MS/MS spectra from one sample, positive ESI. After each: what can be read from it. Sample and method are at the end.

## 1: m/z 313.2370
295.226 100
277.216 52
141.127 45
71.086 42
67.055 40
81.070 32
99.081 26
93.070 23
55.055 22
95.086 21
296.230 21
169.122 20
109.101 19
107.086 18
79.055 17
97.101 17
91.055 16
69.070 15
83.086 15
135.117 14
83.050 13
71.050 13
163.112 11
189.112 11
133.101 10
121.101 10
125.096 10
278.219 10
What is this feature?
Ion formula C18H33O4+; adduct and structure open. Retention time: 2.7 min.
Peak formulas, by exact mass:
- m/z 55.055 C4H7+
- m/z 67.055 C5H7+
- m/z 69.070 C5H9+
- m/z 71.050 C4H7O+
- m/z 71.086 C5H11+
- m/z 79.055 C6H7+
- m/z 81.070 C6H9+
- m/z 83.050 C5H7O+
- m/z 83.086 C6H11+
- m/z 91.055 C7H7+
- m/z 93.070 C7H9+
- m/z 95.086 C7H11+
- m/z 97.101 C7H13+
- m/z 99.081 C6H11O+
- m/z 107.086 C8H11+
- m/z 109.101 C8H13+
- m/z 121.101 C9H13+ (loss of C9H20O4)
- m/z 125.096 C8H13O+ (loss of C10H20O3)
- m/z 133.101 C10H13+ (loss of C8H20O4)
- m/z 135.117 C10H15+ (loss of C8H18O4)
- m/z 141.127 C9H17O+ (loss of C9H16O3)
- m/z 163.112 C11H15O+ (loss of C7H18O3)
- m/z 169.122 C10H17O2+ (loss of C8H16O2)
- m/z 189.112 C9H17O4+ (loss of C9H16)
- m/z 295.226 C18H31O3+ (loss of H2O)

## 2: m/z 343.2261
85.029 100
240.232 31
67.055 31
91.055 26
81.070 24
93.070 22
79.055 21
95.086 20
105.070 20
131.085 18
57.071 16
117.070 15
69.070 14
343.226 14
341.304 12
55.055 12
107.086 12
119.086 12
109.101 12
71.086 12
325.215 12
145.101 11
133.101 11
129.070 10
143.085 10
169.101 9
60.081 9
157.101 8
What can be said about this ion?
Ion formula C22H31O3+; adduct and structure open. Retention time: 2.7 min.
Peak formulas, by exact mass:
- m/z 55.055 C4H7+
- m/z 57.071 C4H9+
- m/z 67.055 C5H7+
- m/z 69.070 C5H9+
- m/z 71.086 C5H11+
- m/z 79.055 C6H7+
- m/z 81.070 C6H9+
- m/z 85.029 C4H5O2+
- m/z 91.055 C7H7+
- m/z 93.070 C7H9+
- m/z 95.086 C7H11+
- m/z 105.070 C8H9+
- m/z 107.086 C8H11+
- m/z 109.101 C8H13+
- m/z 117.070 C9H9+
- m/z 119.086 C9H11+
- m/z 129.070 C10H9+
- m/z 131.085 C10H11+
- m/z 133.101 C10H13+
- m/z 143.085 C11H11+
- m/z 145.101 C11H13+ (loss of C11H18O3)
- m/z 157.101 C12H13+ (loss of C10H18O3)
- m/z 169.101 C13H13+ (loss of C9H18O3)
- m/z 343.226 C22H31O3+ precursor

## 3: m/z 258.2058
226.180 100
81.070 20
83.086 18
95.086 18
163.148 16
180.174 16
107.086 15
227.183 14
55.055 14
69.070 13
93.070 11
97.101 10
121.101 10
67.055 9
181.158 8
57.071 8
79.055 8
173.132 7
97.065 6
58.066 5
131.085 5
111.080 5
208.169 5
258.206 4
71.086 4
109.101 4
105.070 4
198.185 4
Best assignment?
Ion C14H28NO3+, likely [M+H]+ of C14H27NO3; structure open. Retention time: 2.8 min.
Peak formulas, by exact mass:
- m/z 55.055 C4H7+
- m/z 57.071 C4H9+
- m/z 58.066 C3H8N+
- m/z 67.055 C5H7+ (loss of C9H21NO3)
- m/z 69.070 C5H9+ (loss of C9H19NO3)
- m/z 71.086 C5H11+ (loss of C9H17NO3)
- m/z 79.055 C6H7+ (loss of C8H21NO3)
- m/z 81.070 C6H9+ (loss of C8H19NO3)
- m/z 83.086 C6H11+ (loss of C8H17NO3)
- m/z 93.070 C7H9+ (loss of C7H19NO3)
- m/z 95.086 C7H11+ (loss of C7H17NO3)
- m/z 97.065 C6H9O+ (loss of C8H19NO2)
- m/z 97.101 C7H13+ (loss of C7H15NO3)
- m/z 107.086 C8H11+ (loss of C6H17NO3)
- m/z 111.080 C7H11O+ (loss of C7H17NO2)
- m/z 121.101 C9H13+ (loss of C5H15NO3)
- m/z 131.085 C10H11+ (loss of C4H17NO3)
- m/z 163.148 C12H19+ (loss of C2H9NO3)
- m/z 173.132 C13H17+ (loss of CH11NO3)
- m/z 180.174 C12H22N+ (loss of C2H6O3)
- m/z 181.158 C12H21O+ (loss of C2H7NO2)
- m/z 208.169 C13H22NO+ (loss of CH6O2)
- m/z 226.180 C13H24NO2+ (loss of CH4O)
- m/z 258.206 C14H28NO3+ precursor

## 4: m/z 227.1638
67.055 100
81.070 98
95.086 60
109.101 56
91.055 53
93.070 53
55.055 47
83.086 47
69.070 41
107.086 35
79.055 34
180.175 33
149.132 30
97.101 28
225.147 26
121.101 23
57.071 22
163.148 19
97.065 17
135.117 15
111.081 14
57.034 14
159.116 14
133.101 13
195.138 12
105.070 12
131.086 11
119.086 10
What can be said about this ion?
Ion formula C13H23O3+; adduct and structure open. Retention time: 2.8 min.
Peak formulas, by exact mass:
- m/z 55.055 C4H7+ (loss of C9H16O3)
- m/z 57.034 C3H5O+ (loss of C10H18O2)
- m/z 57.071 C4H9+ (loss of C9H14O3)
- m/z 67.055 C5H7+ (loss of C8H16O3)
- m/z 69.070 C5H9+ (loss of C8H14O3)
- m/z 79.055 C6H7+ (loss of C7H16O3)
- m/z 81.070 C6H9+ (loss of C7H14O3)
- m/z 83.086 C6H11+ (loss of C7H12O3)
- m/z 91.055 C7H7+ (loss of C6H16O3)
- m/z 93.070 C7H9+ (loss of C6H14O3)
- m/z 95.086 C7H11+ (loss of C6H12O3)
- m/z 97.065 C6H9O+ (loss of C7H14O2)
- m/z 97.101 C7H13+ (loss of C6H10O3)
- m/z 105.070 C8H9+ (loss of C5H14O3)
- m/z 107.086 C8H11+ (loss of C5H12O3)
- m/z 109.101 C8H13+ (loss of C5H10O3)
- m/z 111.081 C7H11O+ (loss of C6H12O2)
- m/z 119.086 C9H11+ (loss of C4H12O3)
- m/z 121.101 C9H13+ (loss of C4H10O3)
- m/z 131.086 C10H11+ (loss of C3H12O3)
- m/z 133.101 C10H13+ (loss of C3H10O3)
- m/z 135.117 C10H15+ (loss of C3H8O3)
- m/z 149.132 C11H17+ (loss of C2H6O3)
- m/z 159.116 C12H15+ (loss of CH8O3)
- m/z 163.148 C12H19+ (loss of CH2O2 + H2O)
- m/z 195.138 C12H19O2+ (loss of CH4O)

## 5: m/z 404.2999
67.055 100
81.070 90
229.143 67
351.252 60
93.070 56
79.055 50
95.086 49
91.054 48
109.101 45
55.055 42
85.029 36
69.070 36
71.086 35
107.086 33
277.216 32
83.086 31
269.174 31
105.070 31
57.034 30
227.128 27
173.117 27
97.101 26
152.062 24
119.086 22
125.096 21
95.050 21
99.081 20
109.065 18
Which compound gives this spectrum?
Ion C21H42NO6+, likely [M+NH4]+ of C21H38O6; structure open. Retention time: 2.8 min.
Peak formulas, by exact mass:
- m/z 55.055 C4H7+
- m/z 57.034 C3H5O+
- m/z 67.055 C5H7+
- m/z 69.070 C5H9+
- m/z 71.086 C5H11+
- m/z 79.055 C6H7+
- m/z 81.070 C6H9+
- m/z 83.086 C6H11+
- m/z 85.029 C4H5O2+
- m/z 91.054 C7H7+
- m/z 93.070 C7H9+
- m/z 95.050 C6H7O+
- m/z 95.086 C7H11+
- m/z 97.101 C7H13+
- m/z 99.081 C6H11O+
- m/z 105.070 C8H9+
- m/z 107.086 C8H11+
- m/z 109.065 C7H9O+
- m/z 109.101 C8H13+
- m/z 119.086 C9H11+
- m/z 125.096 C8H13O+
- m/z 152.062 C12H8+•
- m/z 173.117 C9H17O3+
- m/z 277.216 C18H29O2+ (loss of C3H13NO4)
- m/z 351.252 C21H35O4+ (loss of 2 H2O + NH3)

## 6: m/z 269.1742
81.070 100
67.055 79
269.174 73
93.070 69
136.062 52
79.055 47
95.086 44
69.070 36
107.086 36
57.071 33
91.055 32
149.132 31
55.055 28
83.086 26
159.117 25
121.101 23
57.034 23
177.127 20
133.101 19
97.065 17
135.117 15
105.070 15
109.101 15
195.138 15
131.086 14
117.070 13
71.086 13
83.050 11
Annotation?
Ion formula C15H25O4+; adduct and structure open. Retention time: 2.8 min.
Peak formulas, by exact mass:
- m/z 55.055 C4H7+
- m/z 57.034 C3H5O+
- m/z 57.071 C4H9+
- m/z 67.055 C5H7+
- m/z 69.070 C5H9+
- m/z 71.086 C5H11+ (loss of C10H14O4)
- m/z 79.055 C6H7+ (loss of C9H18O4)
- m/z 81.070 C6H9+ (loss of C9H16O4)
- m/z 83.050 C5H7O+ (loss of C10H18O3)
- m/z 83.086 C6H11+ (loss of C9H14O4)
- m/z 91.055 C7H7+ (loss of C8H18O4)
- m/z 93.070 C7H9+ (loss of C8H16O4)
- m/z 95.086 C7H11+ (loss of C8H14O4)
- m/z 97.065 C6H9O+ (loss of C9H16O3)
- m/z 105.070 C8H9+ (loss of C7H16O4)
- m/z 107.086 C8H11+ (loss of C7H14O4)
- m/z 109.101 C8H13+ (loss of C7H12O4)
- m/z 117.070 C9H9+ (loss of C6H16O4)
- m/z 121.101 C9H13+ (loss of C6H12O4)
- m/z 131.086 C10H11+ (loss of C5H14O4)
- m/z 133.101 C10H13+ (loss of C5H12O4)
- m/z 135.117 C10H15+ (loss of C5H10O4)
- m/z 149.132 C11H17+ (loss of C4H8O4)
- m/z 159.117 C12H15+ (loss of C3H10O4)
- m/z 177.127 C12H17O+ (loss of C3H8O3)
- m/z 195.138 C12H19O2+ (loss of C3H6O2)
- m/z 269.174 C15H25O4+ precursor

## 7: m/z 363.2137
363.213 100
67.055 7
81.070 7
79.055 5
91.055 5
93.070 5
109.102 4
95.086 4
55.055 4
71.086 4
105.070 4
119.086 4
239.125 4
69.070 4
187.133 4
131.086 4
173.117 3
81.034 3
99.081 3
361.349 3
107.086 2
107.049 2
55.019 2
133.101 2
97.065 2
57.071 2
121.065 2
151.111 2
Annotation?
Ion formula C19H32NaO5+; adduct and structure open. Another ion of the same compound would help confirm this. Retention time: 2.8 min.
Peak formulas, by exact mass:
- m/z 55.019 C3H3O+
- m/z 55.055 C4H7+
- m/z 57.071 C4H9+
- m/z 67.055 C5H7+
- m/z 69.070 C5H9+
- m/z 71.086 C5H11+
- m/z 79.055 C6H7+
- m/z 81.034 C5H5O+
- m/z 81.070 C6H9+
- m/z 91.055 C7H7+
- m/z 93.070 C7H9+
- m/z 95.086 C7H11+
- m/z 97.065 C6H9O+
- m/z 99.081 C6H11O+
- m/z 105.070 C8H9+
- m/z 107.049 C7H7O+
- m/z 107.086 C8H11+
- m/z 109.102 C8H13+
- m/z 119.086 C9H11+
- m/z 121.065 C8H9O+
- m/z 131.086 C10H11+
- m/z 133.101 C10H13+
- m/z 151.111 C10H15O+
- m/z 173.117 C9H17O3+ (loss of C10H15NaO2)
- m/z 187.133 C10H19O3+ (loss of C9H13NaO2)
- m/z 363.213 C19H32NaO5+ precursor

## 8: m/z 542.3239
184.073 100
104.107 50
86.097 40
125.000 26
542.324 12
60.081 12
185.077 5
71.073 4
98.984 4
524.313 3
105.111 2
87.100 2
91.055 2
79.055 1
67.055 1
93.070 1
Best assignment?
Level 3: LPC 20:5 | C28H48NO7P | [M+H]+. Retention time: 2.8 min.
Peak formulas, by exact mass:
- m/z 60.081 C3H10N+
- m/z 86.097 C5H12N+
- m/z 104.107 C5H14NO+
- m/z 125.000 C2H6O4P+
- m/z 184.073 C5H15NO4P+
- m/z 542.324 C28H49NO7P+ precursor

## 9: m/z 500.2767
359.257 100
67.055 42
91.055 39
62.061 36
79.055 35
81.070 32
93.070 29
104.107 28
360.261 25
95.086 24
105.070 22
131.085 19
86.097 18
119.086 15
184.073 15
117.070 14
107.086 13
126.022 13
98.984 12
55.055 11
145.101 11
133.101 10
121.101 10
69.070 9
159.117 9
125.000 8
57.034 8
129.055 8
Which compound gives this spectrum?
Ion formula C25H43NO7P+; adduct and structure open. Retention time: 2.8 min.
Peak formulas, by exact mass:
- m/z 55.055 C4H7+
- m/z 57.034 C3H5O+
- m/z 62.061 C2H8NO+
- m/z 67.055 C5H7+
- m/z 69.070 C5H9+
- m/z 79.055 C6H7+
- m/z 81.070 C6H9+
- m/z 86.097 C5H12N+
- m/z 91.055 C7H7+
- m/z 93.070 C7H9+
- m/z 95.086 C7H11+
- m/z 98.984 H4O4P+
- m/z 104.107 C5H14NO+
- m/z 105.070 C8H9+
- m/z 107.086 C8H11+
- m/z 117.070 C9H9+
- m/z 119.086 C9H11+
- m/z 121.101 C9H13+
- m/z 125.000 C2H6O4P+
- m/z 129.055 C6H9O3+
- m/z 131.085 C10H11+
- m/z 133.101 C10H13+
- m/z 145.101 C11H13+
- m/z 159.117 C12H15+
- m/z 184.073 C5H15NO4P+
- m/z 359.257 C23H35O3+ (loss of C2H8NO4P)

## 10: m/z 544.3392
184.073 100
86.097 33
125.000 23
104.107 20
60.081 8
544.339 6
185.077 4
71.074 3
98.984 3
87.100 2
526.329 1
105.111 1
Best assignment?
[M+H]+ of LPC 20:4, C28H50NO7P (rule-based lipid annotation). The chain is known only by its carbons and double bonds. Retention time: 2.9 min.
Peak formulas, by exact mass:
- m/z 60.081 C3H10N+
- m/z 86.097 C5H12N+
- m/z 104.107 C5H14NO+
- m/z 125.000 C2H6O4P+
- m/z 184.073 C5H15NO4P+
- m/z 544.339 C28H51NO7P+ precursor

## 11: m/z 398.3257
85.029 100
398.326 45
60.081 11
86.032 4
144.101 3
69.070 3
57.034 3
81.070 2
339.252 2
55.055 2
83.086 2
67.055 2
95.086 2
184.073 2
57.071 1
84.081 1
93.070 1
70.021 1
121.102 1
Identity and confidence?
Lipid: CAR 16:1 (C23H43NO4, [M+H]+). The chain is known only by its carbons and double bonds. Retention time: 2.9 min.
Peak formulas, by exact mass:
- m/z 60.081 C3H10N+
- m/z 85.029 C4H5O2+
- m/z 398.326 C23H44NO4+ precursor

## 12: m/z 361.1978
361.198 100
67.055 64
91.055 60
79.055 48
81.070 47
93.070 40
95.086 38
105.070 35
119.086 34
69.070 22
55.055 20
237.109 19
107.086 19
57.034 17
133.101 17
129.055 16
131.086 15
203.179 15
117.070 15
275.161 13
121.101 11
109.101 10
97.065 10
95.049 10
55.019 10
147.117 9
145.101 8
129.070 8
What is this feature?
Ion formula probably C19H30NaO5+. Retention time: 2.9 min.
Peak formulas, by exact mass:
- m/z 55.019 C3H3O+
- m/z 55.055 C4H7+
- m/z 57.034 C3H5O+
- m/z 67.055 C5H7+
- m/z 69.070 C5H9+
- m/z 79.055 C6H7+
- m/z 81.070 C6H9+
- m/z 91.055 C7H7+
- m/z 93.070 C7H9+
- m/z 95.049 C6H7O+
- m/z 95.086 C7H11+
- m/z 97.065 C6H9O+
- m/z 105.070 C8H9+
- m/z 107.086 C8H11+
- m/z 109.101 C8H13+
- m/z 117.070 C9H9+
- m/z 119.086 C9H11+
- m/z 121.101 C9H13+
- m/z 129.055 C6H9O3+
- m/z 129.070 C10H9+
- m/z 131.086 C10H11+
- m/z 133.101 C10H13+
- m/z 145.101 C11H13+
- m/z 147.117 C11H15+
- m/z 203.179 C15H23+ (loss of C4H7NaO5)
- m/z 237.109 C11H18NaO4+ (loss of C8H12O)
- m/z 361.198 C19H30NaO5+ precursor

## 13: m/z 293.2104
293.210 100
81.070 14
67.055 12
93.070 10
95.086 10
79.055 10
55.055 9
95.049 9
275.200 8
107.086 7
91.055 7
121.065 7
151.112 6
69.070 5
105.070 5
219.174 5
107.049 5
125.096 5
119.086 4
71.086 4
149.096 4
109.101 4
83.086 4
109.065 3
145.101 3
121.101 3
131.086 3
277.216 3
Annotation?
Ion formula C18H29O3+; adduct and structure open. Likely class: Fatty Acyls. Retention time: 2.9 min.
Peak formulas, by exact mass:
- m/z 55.055 C4H7+
- m/z 67.055 C5H7+
- m/z 69.070 C5H9+
- m/z 71.086 C5H11+
- m/z 79.055 C6H7+
- m/z 81.070 C6H9+
- m/z 83.086 C6H11+
- m/z 91.055 C7H7+
- m/z 93.070 C7H9+
- m/z 95.049 C6H7O+ (loss of C12H22O2)
- m/z 95.086 C7H11+ (loss of C11H18O3)
- m/z 105.070 C8H9+ (loss of C10H20O3)
- m/z 107.049 C7H7O+ (loss of C11H22O2)
- m/z 107.086 C8H11+ (loss of C10H18O3)
- m/z 109.065 C7H9O+ (loss of C11H20O2)
- m/z 109.101 C8H13+ (loss of C10H16O3)
- m/z 119.086 C9H11+ (loss of C9H18O3)
- m/z 121.065 C8H9O+ (loss of C10H20O2)
- m/z 121.101 C9H13+ (loss of C9H16O3)
- m/z 125.096 C8H13O+ (loss of C10H16O2)
- m/z 131.086 C10H11+ (loss of C8H18O3)
- m/z 145.101 C11H13+ (loss of C7H16O3)
- m/z 149.096 C10H13O+ (loss of C8H16O2)
- m/z 151.112 C10H15O+ (loss of C8H14O2)
- m/z 219.174 C15H23O+ (loss of C3H6O2)
- m/z 275.200 C18H27O2+ (loss of H2O)
- m/z 293.210 C18H29O3+ precursor

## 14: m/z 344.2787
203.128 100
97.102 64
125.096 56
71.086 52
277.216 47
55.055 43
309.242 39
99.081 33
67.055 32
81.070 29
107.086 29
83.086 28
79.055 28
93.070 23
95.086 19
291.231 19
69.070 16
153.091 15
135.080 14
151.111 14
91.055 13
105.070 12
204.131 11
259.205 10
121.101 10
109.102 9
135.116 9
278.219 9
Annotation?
Ion formula C19H38NO4+; adduct and structure open. Likely class: Fatty Acyls. Retention time: 3.0 min.
Peak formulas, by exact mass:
- m/z 55.055 C4H7+
- m/z 67.055 C5H7+
- m/z 69.070 C5H9+
- m/z 71.086 C5H11+
- m/z 79.055 C6H7+
- m/z 81.070 C6H9+
- m/z 83.086 C6H11+
- m/z 91.055 C7H7+
- m/z 93.070 C7H9+
- m/z 95.086 C7H11+
- m/z 97.102 C7H13+
- m/z 99.081 C6H11O+
- m/z 105.070 C8H9+
- m/z 107.086 C8H11+
- m/z 109.102 C8H13+
- m/z 121.101 C9H13+
- m/z 125.096 C8H13O+
- m/z 135.080 C9H11O+
- m/z 135.116 C10H15+
- m/z 151.111 C10H15O+ (loss of C9H23NO3)
- m/z 153.091 C9H13O2+ (loss of C10H25NO2)
- m/z 203.128 C10H19O4+ (loss of C9H19N)
- m/z 259.205 C18H27O+ (loss of CH11NO3)
- m/z 277.216 C18H29O2+ (loss of CH9NO2)
- m/z 291.231 C19H31O2+ (loss of 2 H2O + NH3)
- m/z 309.242 C19H33O3+ (loss of H2O + NH3)

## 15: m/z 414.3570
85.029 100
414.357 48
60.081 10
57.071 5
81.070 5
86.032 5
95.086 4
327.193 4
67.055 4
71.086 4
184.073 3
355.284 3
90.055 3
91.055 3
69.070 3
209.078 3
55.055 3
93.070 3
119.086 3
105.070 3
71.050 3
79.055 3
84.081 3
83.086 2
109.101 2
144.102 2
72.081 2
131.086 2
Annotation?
acylcarnitine; CAR 17:0; C24H47NO4; [M+H]+. Retention time: 3.0 min.
Peak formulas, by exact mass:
- m/z 57.071 C4H9+
- m/z 60.081 C3H10N+
- m/z 81.070 C6H9+
- m/z 85.029 C4H5O2+
- m/z 95.086 C7H11+
- m/z 414.357 C24H48NO4+ precursor

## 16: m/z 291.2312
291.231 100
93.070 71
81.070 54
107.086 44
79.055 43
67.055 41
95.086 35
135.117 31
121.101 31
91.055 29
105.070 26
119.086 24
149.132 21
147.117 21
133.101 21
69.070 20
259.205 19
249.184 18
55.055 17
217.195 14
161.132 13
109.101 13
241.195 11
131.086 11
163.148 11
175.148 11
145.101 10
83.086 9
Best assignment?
Ion formula C19H31O2+; adduct and structure open. Retention time: 3.0 min.
Peak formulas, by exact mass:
- m/z 55.055 C4H7+
- m/z 67.055 C5H7+
- m/z 69.070 C5H9+
- m/z 79.055 C6H7+
- m/z 81.070 C6H9+
- m/z 83.086 C6H11+
- m/z 91.055 C7H7+
- m/z 93.070 C7H9+ (loss of C12H22O2)
- m/z 95.086 C7H11+ (loss of C12H20O2)
- m/z 105.070 C8H9+ (loss of C11H22O2)
- m/z 107.086 C8H11+ (loss of C11H20O2)
- m/z 109.101 C8H13+ (loss of C11H18O2)
- m/z 119.086 C9H11+ (loss of C10H20O2)
- m/z 121.101 C9H13+ (loss of C10H18O2)
- m/z 131.086 C10H11+ (loss of C9H20O2)
- m/z 133.101 C10H13+ (loss of C9H18O2)
- m/z 135.117 C10H15+ (loss of C9H16O2)
- m/z 145.101 C11H13+ (loss of C8H18O2)
- m/z 147.117 C11H15+ (loss of C8H16O2)
- m/z 149.132 C11H17+ (loss of C8H14O2)
- m/z 161.132 C12H17+ (loss of C7H14O2)
- m/z 163.148 C12H19+ (loss of C7H12O2)
- m/z 175.148 C13H19+ (loss of C6H12O2)
- m/z 217.195 C16H25+ (loss of C3H6O2)
- m/z 241.195 C18H25+ (loss of CH6O2)
- m/z 249.184 C16H25O2+ (loss of C3H6)
- m/z 259.205 C18H27O+ (loss of CH4O)
- m/z 291.231 C19H31O2+ precursor

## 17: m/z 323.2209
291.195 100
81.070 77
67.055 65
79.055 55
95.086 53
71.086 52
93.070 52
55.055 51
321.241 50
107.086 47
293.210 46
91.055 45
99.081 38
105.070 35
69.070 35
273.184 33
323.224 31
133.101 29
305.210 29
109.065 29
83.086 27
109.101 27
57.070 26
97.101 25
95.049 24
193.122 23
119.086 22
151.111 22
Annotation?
Ion formula C19H31O4+; adduct and structure open. Retention time: 3.0 min.
Peak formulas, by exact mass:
- m/z 55.055 C4H7+
- m/z 57.070 C4H9+
- m/z 67.055 C5H7+
- m/z 69.070 C5H9+
- m/z 71.086 C5H11+
- m/z 79.055 C6H7+
- m/z 81.070 C6H9+
- m/z 83.086 C6H11+
- m/z 91.055 C7H7+
- m/z 93.070 C7H9+
- m/z 95.049 C6H7O+
- m/z 95.086 C7H11+
- m/z 97.101 C7H13+
- m/z 99.081 C6H11O+
- m/z 105.070 C8H9+
- m/z 107.086 C8H11+
- m/z 109.065 C7H9O+
- m/z 109.101 C8H13+
- m/z 119.086 C9H11+
- m/z 133.101 C10H13+ (loss of C9H18O4)
- m/z 151.111 C10H15O+ (loss of C9H16O3)
- m/z 193.122 C12H17O2+ (loss of C7H14O2)
- m/z 273.184 C18H25O2+ (loss of CH6O2)
- m/z 291.195 C18H27O3+ (loss of CH4O)
- m/z 323.224 C19H31O4+ precursor

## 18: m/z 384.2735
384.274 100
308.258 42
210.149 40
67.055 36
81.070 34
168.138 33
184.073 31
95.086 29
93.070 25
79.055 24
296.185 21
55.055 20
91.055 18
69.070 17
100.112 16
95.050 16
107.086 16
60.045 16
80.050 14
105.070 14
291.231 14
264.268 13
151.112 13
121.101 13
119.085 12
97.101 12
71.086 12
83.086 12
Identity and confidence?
Level 4: C21H38NO5+. Retention time: 3.1 min.
Peak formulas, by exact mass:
- m/z 55.055 C4H7+
- m/z 60.045 C2H6NO+
- m/z 67.055 C5H7+
- m/z 69.070 C5H9+
- m/z 71.086 C5H11+
- m/z 79.055 C6H7+
- m/z 80.050 C5H6N+
- m/z 81.070 C6H9+
- m/z 83.086 C6H11+
- m/z 91.055 C7H7+
- m/z 93.070 C7H9+
- m/z 95.050 C6H7O+
- m/z 95.086 C7H11+
- m/z 97.101 C7H13+
- m/z 100.112 C6H14N+
- m/z 105.070 C8H9+
- m/z 107.086 C8H11+
- m/z 119.085 C9H11+
- m/z 121.101 C9H13+
- m/z 151.112 C10H15O+
- m/z 168.138 C10H18NO+
- m/z 184.073 C9H12O4+•
- m/z 210.149 C12H20NO2+ (loss of C9H18O3)
- m/z 264.268 C18H34N+ (loss of C3H4O5)
- m/z 291.231 C19H31O2+ (loss of C2H7NO3)
- m/z 296.185 C16H26NO4+ (loss of C5H12O)
- m/z 308.258 C19H34NO2+ (loss of C2H4O3)
- m/z 384.274 C21H38NO5+ precursor

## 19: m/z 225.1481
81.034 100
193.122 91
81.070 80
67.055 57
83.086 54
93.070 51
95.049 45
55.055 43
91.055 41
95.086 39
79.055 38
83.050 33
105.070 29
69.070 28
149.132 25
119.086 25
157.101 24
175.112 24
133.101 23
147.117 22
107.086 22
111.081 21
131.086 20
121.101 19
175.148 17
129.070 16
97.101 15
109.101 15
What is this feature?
Ion C13H21O3+, likely [M+H]+ of C13H20O3; structure open. Likely class: Fatty Acyls. Retention time: 3.1 min.
Peak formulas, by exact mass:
- m/z 55.055 C4H7+ (loss of C9H14O3)
- m/z 67.055 C5H7+ (loss of C8H14O3)
- m/z 69.070 C5H9+ (loss of C8H12O3)
- m/z 79.055 C6H7+ (loss of C7H14O3)
- m/z 81.034 C5H5O+ (loss of C8H16O2)
- m/z 81.070 C6H9+ (loss of C7H12O3)
- m/z 83.050 C5H7O+ (loss of C8H14O2)
- m/z 83.086 C6H11+ (loss of C7H10O3)
- m/z 91.055 C7H7+ (loss of C6H14O3)
- m/z 93.070 C7H9+ (loss of C6H12O3)
- m/z 95.049 C6H7O+ (loss of C7H14O2)
- m/z 95.086 C7H11+ (loss of C6H10O3)
- m/z 97.101 C7H13+ (loss of C6H8O3)
- m/z 105.070 C8H9+ (loss of C5H12O3)
- m/z 107.086 C8H11+ (loss of C5H10O3)
- m/z 109.101 C8H13+ (loss of C5H8O3)
- m/z 111.081 C7H11O+ (loss of C6H10O2)
- m/z 119.086 C9H11+ (loss of C4H10O3)
- m/z 121.101 C9H13+ (loss of C4H8O3)
- m/z 129.070 C10H9+ (loss of C3H12O3)
- m/z 131.086 C10H11+ (loss of C3H10O3)
- m/z 133.101 C10H13+ (loss of C3H8O3)
- m/z 147.117 C11H15+ (loss of C2H6O3)
- m/z 149.132 C11H17+ (loss of C2H4O3)
- m/z 157.101 C12H13+ (loss of CH8O3)
- m/z 175.112 C12H15O+ (loss of CH6O2)
- m/z 193.122 C12H17O2+ (loss of CH4O)
Possible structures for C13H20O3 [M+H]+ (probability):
- methyl 8-(furan-2-yl)octanoate, COC(=O)CCCCCCCc1ccco1 (19%)
- Methyl jasmonate, CCC=CCC1C(=O)CCC1CC(=O)OC (3%)
- none of these (78%)

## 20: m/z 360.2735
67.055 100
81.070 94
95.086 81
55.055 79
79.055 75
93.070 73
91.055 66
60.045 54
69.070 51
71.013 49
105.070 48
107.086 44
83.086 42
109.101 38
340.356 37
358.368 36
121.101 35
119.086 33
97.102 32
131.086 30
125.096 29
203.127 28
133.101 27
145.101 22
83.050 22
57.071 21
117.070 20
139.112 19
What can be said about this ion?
Ion formula C19H38NO5+; adduct and structure open. Retention time: 3.1 min.
Peak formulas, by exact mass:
- m/z 55.055 C4H7+
- m/z 57.071 C4H9+
- m/z 67.055 C5H7+
- m/z 69.070 C5H9+
- m/z 71.013 C3H3O2+
- m/z 79.055 C6H7+
- m/z 81.070 C6H9+
- m/z 83.050 C5H7O+
- m/z 83.086 C6H11+
- m/z 91.055 C7H7+
- m/z 93.070 C7H9+
- m/z 95.086 C7H11+
- m/z 97.102 C7H13+
- m/z 105.070 C8H9+
- m/z 107.086 C8H11+
- m/z 109.101 C8H13+
- m/z 117.070 C9H9+
- m/z 119.086 C9H11+
- m/z 121.101 C9H13+
- m/z 125.096 C8H13O+
- m/z 131.086 C10H11+
- m/z 133.101 C10H13+
- m/z 139.112 C9H15O+
- m/z 145.101 C11H13+
- m/z 203.127 C10H19O4+ (loss of C9H19NO)

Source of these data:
Organism: Mus musculus
MS platform: Q Exactive Plus
Study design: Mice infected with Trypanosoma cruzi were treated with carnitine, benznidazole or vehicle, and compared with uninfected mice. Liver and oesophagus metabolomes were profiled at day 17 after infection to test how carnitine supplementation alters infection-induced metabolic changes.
Health: acute Chagas disease
Material: oesophagus
Treatment: infected, benznidazole
Time: 17 days after infection
Strain: C3H/HeJ
Method: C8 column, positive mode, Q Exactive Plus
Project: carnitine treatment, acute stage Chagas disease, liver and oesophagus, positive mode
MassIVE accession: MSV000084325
